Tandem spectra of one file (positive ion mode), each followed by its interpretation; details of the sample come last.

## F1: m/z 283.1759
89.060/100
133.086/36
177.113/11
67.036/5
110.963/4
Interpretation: Assigned ions: 177.113 C8H17O4+, 133.086 C6H13O3+, 89.060 C4H9O2+. C12H26O7, seen as [M+H]+; assigned to Hexaethylene glycol, OCCOCCOCCOCCOCCOCCO. Class: Organooxygen compounds. Estimated probability 0.94. Observed at 1.2 min.
Chance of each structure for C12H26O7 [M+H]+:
Hexaethylene glycol, OCCOCCOCCOCCOCCOCCO, p=0.94
none of these, p=0.06

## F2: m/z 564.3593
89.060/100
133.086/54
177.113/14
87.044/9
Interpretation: Main product ions: 177.113 C8H17O4+, 133.086 C6H13O3+, 89.060 C4H9O2+. C24H50O13, seen as [M+NH4]+. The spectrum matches dodecaethylene glycol, C(COCCOCCOCCOCCO)OCCOCCOCCOCCOCCOCCOCCO (MSI level 2). Class: Organooxygen compounds. Observed at 1.9 min.

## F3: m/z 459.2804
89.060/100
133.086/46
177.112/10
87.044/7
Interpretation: Peaks explained: 177.112 C8H17O4+, 133.086 C6H13O3+, 89.060 C4H9O2+. C20H42O11, seen as [M+H]+; assigned to decaethylene glycol, OCCOCCOCCOCCOCCOCCOCCOCCOCCOCCO. Class: Organooxygen compounds. Estimated probability 0.92. Observed at 1.9 min.
Chance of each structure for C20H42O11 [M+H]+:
decaethylene glycol, OCCOCCOCCOCCOCCOCCOCCOCCOCCOCCO, p=0.92
none of these, p=0.08

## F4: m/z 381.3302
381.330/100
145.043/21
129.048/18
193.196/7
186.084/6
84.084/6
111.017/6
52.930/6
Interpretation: Not annotated. Observed at 6.3 min.

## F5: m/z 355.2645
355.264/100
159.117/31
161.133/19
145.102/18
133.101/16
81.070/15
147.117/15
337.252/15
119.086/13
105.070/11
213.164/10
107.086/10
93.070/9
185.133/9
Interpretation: Fragment formulas: 161.133 C12H17+, 159.117 C12H15+, 145.102 C11H13+. Composition C24H35O2+; not identified further. Class: Steroids and steroid derivatives. Estimated probability 1.00. Observed at 4.4 min.

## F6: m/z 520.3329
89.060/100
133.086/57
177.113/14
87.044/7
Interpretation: undecaethylene glycol, C22H46O12, [M+NH4]+, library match (level 2). SMILES OCCOCCOCCOCCOCCOCCOCCOCCOCCOCCOCCO. Compound class: Organooxygen compounds. Observed at 1.9 min.

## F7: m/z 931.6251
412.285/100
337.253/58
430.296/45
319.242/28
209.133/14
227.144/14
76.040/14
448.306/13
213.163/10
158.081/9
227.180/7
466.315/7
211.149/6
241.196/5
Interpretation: Peaks explained: 412.285 C26H38NO3+, 337.253 C24H33O+. Composition C52H87N2O12+; not identified further. Class: Steroids and steroid derivatives. Estimated probability 1.00. Observed at 3.1 min.
Chance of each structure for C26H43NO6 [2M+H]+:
glycocholic acid, CC(CCC(=O)NCC(=O)O)C1CCC2C3C(O)CC4CC(O)CCC4(C)C3CC(O)C12C, p=0.30
CC(CCC(=O)NCC(=O)O)C1CCC2C3(O)CCC4CC(O)CCC4(C)C3CC(O)C12C, p=0.08
glycohyocholic acid, CC(CCC(=O)NCC(=O)O)C1CCC2C3C(O)C(O)C4CC(O)CCC4(C)C3CCC12C, p=0.05
none of these, p=0.57

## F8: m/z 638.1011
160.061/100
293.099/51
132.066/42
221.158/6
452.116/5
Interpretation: Peaks explained: 452.116 C15H22N3O13+, 293.099 C10H17N2O8+, 160.061 C6H10NO4+, 132.066 C5H10NO3+. Ion C18H28N3O20S+; neutral C18H27N3O20S, RDBE 7; structure open. Observed at 0.4 min.

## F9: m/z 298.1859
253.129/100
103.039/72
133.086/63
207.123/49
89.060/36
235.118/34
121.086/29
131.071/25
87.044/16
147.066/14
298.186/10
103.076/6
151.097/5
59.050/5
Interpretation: C12H28NO7+; most likely C12H24O7 as [M+NH4]+. No structure assigned. Class: Carboxylic acids and derivatives. Estimated probability 0.97. Observed at 0.6 min.
Chance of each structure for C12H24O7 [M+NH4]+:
CCOC(=O)COCCOCCOCCOCCO, p=0.48
none of these, p=0.52

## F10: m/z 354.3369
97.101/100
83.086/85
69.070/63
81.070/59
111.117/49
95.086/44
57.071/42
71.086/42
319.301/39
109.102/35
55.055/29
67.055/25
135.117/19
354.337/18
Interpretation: Main product ions: 97.101 C7H13+, 83.086 C6H11+. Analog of FA 22:1 amide; mass difference +15.9949, +O. So [M+H]+ of C22H43NO2. Suggests an extra oxygen (hydroxylated or oxidized form). The scaffold is a hypothesis. Observed at 6.4 min.

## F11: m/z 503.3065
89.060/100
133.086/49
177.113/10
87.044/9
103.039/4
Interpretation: Peaks explained: 177.113 C8H17O4+, 133.086 C6H13O3+, 89.060 C4H9O2+, 87.044 C4H7O2+. [M+H]+ of undecaethylene glycol (C22H46O12); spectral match. OCCOCCOCCOCCOCCOCCOCCOCCOCCOCCOCCO. Class: Organooxygen compounds. Observed at 1.9 min.

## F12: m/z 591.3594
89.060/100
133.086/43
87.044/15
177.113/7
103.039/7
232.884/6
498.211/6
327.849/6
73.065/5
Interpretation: Peaks explained: 177.113 C8H17O4+, 133.086 C6H13O3+, 89.060 C4H9O2+, 87.044 C4H7O2+. C26H54O14, seen as [M+H]+; assigned to HO-PEG13-OH, OCCOCCOCCOCCOCCOCCOCCOCCOCCOCCOCCOCCOCCO. Class: Organooxygen compounds. Estimated probability 0.95. Observed at 2.0 min.
Chance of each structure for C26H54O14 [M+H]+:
HO-PEG13-OH, OCCOCCOCCOCCOCCOCCOCCOCCOCCOCCOCCOCCOCCO, p=0.95
none of these, p=0.05

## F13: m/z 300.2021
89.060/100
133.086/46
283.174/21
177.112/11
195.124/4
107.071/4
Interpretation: C12H26O7, seen as [M+NH4]+; assigned to Hexaethylene glycol, OCCOCCOCCOCCOCCOCCO. Class: Organooxygen compounds. Estimated probability 0.94. Observed at 1.2 min.
Chance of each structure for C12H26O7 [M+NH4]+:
Hexaethylene glycol, OCCOCCOCCOCCOCCOCCO, p=0.94
none of these, p=0.06

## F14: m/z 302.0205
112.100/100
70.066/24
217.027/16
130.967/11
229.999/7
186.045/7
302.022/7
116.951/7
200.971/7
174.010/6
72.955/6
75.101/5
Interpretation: Unknown. Observed at 3.8 min.

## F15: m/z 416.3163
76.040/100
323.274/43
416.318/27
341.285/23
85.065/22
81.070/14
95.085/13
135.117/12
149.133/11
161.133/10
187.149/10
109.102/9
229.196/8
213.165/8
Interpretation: Fragment formulas: 323.274 C24H35+, 76.040 C2H6NO2+. Composition C26H42NO3+; not identified further. Class: Steroids and steroid derivatives. Estimated probability 1.00. Observed at 6.3 min.

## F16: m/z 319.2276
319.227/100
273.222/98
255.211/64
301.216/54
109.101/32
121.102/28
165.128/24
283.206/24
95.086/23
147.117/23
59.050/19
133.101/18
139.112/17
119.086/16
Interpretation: C20H31O3+; most likely C20H30O3 as [M+H]+. No structure assigned. Class: Prenol lipids. Estimated probability 0.92. Observed at 3.4 min.
Chance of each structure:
Isosteviol, CC12CCC3C(CCC4C(C)(C(=O)O)CCCC34C)(CC1=O)C2 as [M+H]+, p=0.23
Steviol, C=C1CC23CCC4C(C)(C(=O)O)CCCC4(C)C2CCC1(O)C3 as [M+H]+, p=0.12
C=C1CCC2C(C)(C(=O)O)CCCC2(C)C1CCC(=CCO)CO as [M+H-H2O]+, p=0.08
none of these, p=0.57

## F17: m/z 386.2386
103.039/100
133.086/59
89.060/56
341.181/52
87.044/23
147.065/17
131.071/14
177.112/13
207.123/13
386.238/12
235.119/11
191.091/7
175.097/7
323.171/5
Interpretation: Main product ions: 341.181 C14H29O9+, 133.086 C6H13O3+, 103.039 C4H7O3+, 89.060 C4H9O2+. C16H36NO9+; most likely C16H32O9 as [M+NH4]+. No structure assigned. Estimated probability 0.97. Observed at 1.8 min.
Chance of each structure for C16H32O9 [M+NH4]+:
CCOC(=O)COCCOCCOCCOCCOCCOCCO, p=0.14
none of these, p=0.86

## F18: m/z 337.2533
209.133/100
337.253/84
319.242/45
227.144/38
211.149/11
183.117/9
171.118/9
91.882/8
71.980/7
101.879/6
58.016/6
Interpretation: Main product ions: 319.242 C24H31+, 209.133 C16H17+. Tentative composition C24H33O+. Estimated probability 0.84. Observed at 3.0 min.

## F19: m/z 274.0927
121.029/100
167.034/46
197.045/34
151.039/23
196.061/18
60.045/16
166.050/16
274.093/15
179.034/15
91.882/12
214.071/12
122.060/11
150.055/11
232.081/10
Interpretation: Peaks explained: 197.045 C9H9O5+, 167.034 C8H7O4+, 121.029 C7H5O2+. Composition C11H16NO7+; not identified further. Estimated probability 1.00. Observed at 3.0 min.

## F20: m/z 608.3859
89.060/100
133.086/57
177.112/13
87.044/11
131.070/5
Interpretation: Assigned ions: 177.112 C8H17O4+, 133.086 C6H13O3+, 89.060 C4H9O2+, 87.044 C4H7O2+. Level 3: C26H54O14 | [M+NH4]+ | HO-PEG13-OH or isomer | OCCOCCOCCOCCOCCOCCOCCOCCOCCOCCOCCOCCOCCO. Observed at 2.0 min.

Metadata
Sample origin: Homo sapiens
Acquired on: Q Exactive
Study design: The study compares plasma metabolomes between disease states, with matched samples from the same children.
Preparation in this study: Plasma processed with Phree phospholipid removal kit (Phenomenex); Vanquish-Q Exactive, HESI positive mode; reverse phase C18 column, water-acetonitrile gradient with 0.1% formic acid.
Sample metadata: clinical group: Kawasaki disease, acute illness; material: blood plasma; method: C18 reverse phase, positive mode, Q Exactive; extract: methanol-water 4:1
Dataset: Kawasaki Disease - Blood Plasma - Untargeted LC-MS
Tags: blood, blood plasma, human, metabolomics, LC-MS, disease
